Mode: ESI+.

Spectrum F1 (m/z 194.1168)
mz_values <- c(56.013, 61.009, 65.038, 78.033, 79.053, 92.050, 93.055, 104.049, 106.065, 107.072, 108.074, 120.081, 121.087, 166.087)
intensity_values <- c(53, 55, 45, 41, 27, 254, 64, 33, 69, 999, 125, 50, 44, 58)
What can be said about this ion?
Ion C11H16NO2+, likely [M+H]+ of C11H15NO2; structure open. Confidence 0.98. Retention time: 0.6 min.

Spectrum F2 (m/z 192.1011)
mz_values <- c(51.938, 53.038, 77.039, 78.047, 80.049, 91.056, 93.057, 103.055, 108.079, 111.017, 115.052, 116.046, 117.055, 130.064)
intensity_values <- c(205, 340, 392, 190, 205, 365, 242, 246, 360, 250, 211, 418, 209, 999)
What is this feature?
Composition C11H14NO2+; not identified further. Confidence 0.99. Retention time: 0.4 min.

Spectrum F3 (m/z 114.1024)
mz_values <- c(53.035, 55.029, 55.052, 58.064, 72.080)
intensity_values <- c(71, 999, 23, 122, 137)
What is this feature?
Ion C5H12N3+, likely [M+H]+ of C5H11N3; structure open. Likely class: Organonitrogen compounds. Confidence 0.96. Retention time: 0.3 min.
Candidates for C5H11N3 [M+H]+, with the chance of each: N#CNCCCCN (in silico), p=10% | 4-(iminomethylideneamino)butan-2-amine, CC(N)CCN=C=N, p=5% | pyrrolidine-1-carboximidamide, N=C(N)N1CCCC1, p=5% | none of these, p=80%

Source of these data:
Source given for the study: Marine sponges, algae and tunicates
Study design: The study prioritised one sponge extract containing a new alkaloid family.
This injection: extract: n-BuOH partition of EtOH extract; material: marine sponge n-BuOH extract; method: UPLC-QTOF MS/MS, Agilent 6545
Dataset: Marine Specimens Lab
Accession: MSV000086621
